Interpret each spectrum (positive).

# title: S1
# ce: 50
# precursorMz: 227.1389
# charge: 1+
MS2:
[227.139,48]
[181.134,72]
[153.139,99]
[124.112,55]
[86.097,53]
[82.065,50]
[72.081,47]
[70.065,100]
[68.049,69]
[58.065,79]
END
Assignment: Likely formula C11H18N2O3 ([M+H]+, ion C11H19N2O3+). It comes off at 0.6 min.
Structure candidates for C11H18N2O3 [M+H]+, most likely first: cyclo(L-Leu-L-4-Hyp), CC(C)CC1NC(=O)C2CC(O)CN2C1=O: 12%; CC(C)CC1NC(=O)C2C(O)CCN2C1=O: 10%; CCC(C)C1NC(=O)C2C(O)CCN2C1=O: 7%; CCC(C)C1NC(=O)C2CCC(O)N2C1=O: 4%; Staphyloamide A, CCC(C)C1NC(=O)C2(O)CCCN2C1=O: 4%; something else: 63%
Peak assignments: 58.065 C3H8N+ (C8H11NO3 lost); 68.049 C4H6N+ (C7H13NO3 lost); 70.065 C4H8N+ (C7H11NO3 lost); 72.081 C4H10N+ (C7H9NO3 lost); 82.065 C5H8N+ (C6H11NO3 lost); 86.097 C5H12N+ (C6H7NO3 lost); 124.112 C8H14N+ (C3H5NO3 lost); 153.139 C9H17N2+ (C2H2O3 lost); 181.134 C10H17N2O+ (CH2O2 lost); 227.139 precursor

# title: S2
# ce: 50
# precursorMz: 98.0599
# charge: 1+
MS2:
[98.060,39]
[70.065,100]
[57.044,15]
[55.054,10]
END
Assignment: Ion formula C5H8NO+; adduct and structure open. It comes off at 0.6 min.
Structure candidates, most likely first: Proline, O=C(O)C1CCCN1 as [M+H-H2O]+: 30%; 4-methyl-1H-pyrrol-2-ol, Cc1c[nH]c(O)c1 as [M+H]+: 12%; something else: 58%
Peak assignments: 55.054 C4H7+ (HNCO lost); 70.065 C4H8N+ (CO lost); 98.060 precursor

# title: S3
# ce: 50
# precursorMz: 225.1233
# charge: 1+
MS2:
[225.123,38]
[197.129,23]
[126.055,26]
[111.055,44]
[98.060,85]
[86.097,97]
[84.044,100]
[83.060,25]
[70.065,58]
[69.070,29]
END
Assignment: Ion formula C11H17N2O3+; adduct and structure open. It comes off at 0.6 min.
Peak assignments: 69.070 C5H9+ (C6H8N2O3 lost); 70.065 C4H8N+ (C7H9NO3 lost); 83.060 C4H7N2+ (C7H10O3 lost); 84.044 C4H6NO+ (C7H11NO2 lost); 86.097 C5H12N+ (C6H5NO3 lost); 98.060 C5H8NO+ (C6H9NO2 lost); 111.055 C5H7N2O+ (C6H10O2 lost); 126.055 C6H8NO2+ (C5H9NO lost); 197.129 C10H17N2O2+ (CO lost); 225.123 precursor

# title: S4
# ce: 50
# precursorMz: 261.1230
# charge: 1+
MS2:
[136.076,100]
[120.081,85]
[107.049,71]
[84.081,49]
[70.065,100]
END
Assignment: cyclo(tyrosyl-prolyl), O=C1NC(Cc2ccc(O)cc2)C(=O)N2CCCC12 or a close isomer (C14H16N2O3, [M+H]+). It comes off at 0.6 min.
Structure candidates for C14H16N2O3 [M+H]+, most likely first: cyclo(tyrosyl-prolyl), O=C1NC(Cc2ccc(O)cc2)C(=O)N2CCCC12: 43%; something else: 57%
Peak assignments: 70.065 C4H8N+ (C10H9NO3 lost); 84.081 C5H10N+ (C9H7NO3 lost); 107.049 C7H7O+ (C7H10N2O2 lost); 120.081 C8H10N+ (C6H7NO3 lost); 136.076 C8H10NO+ (C6H7NO2 lost)

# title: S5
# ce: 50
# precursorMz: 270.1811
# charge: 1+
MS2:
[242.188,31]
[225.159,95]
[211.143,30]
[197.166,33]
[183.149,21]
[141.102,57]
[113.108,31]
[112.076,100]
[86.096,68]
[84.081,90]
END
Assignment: Ion formula C13H24N3O3+; adduct and structure open. Likely class: Carboxylic acids and derivatives. It comes off at 0.6 min.
Peak assignments: 84.081 C5H10N+ (C8H14N2O3 lost); 86.096 C5H12N+ (C8H12N2O3 lost); 112.076 C6H10NO+ (C7H14N2O2 lost); 113.108 C6H13N2+ (C7H11NO3 lost); 141.102 C7H13N2O+ (C6H11NO2 lost); 183.149 C10H19N2O+ (C3H5NO2 lost); 197.166 C11H21N2O+ (C2H3NO2 lost); 211.143 C11H19N2O2+ (C2H5NO lost); 225.159 C12H21N2O2+ (CH3NO lost)

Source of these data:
Source: Escherichia coli
Mass spectrometer: Thermo Orbitrap Exploris 240
Material: culture supernatant
Dose: 4x MIC
Strain: clinical isolate
Time: 0 h
Study: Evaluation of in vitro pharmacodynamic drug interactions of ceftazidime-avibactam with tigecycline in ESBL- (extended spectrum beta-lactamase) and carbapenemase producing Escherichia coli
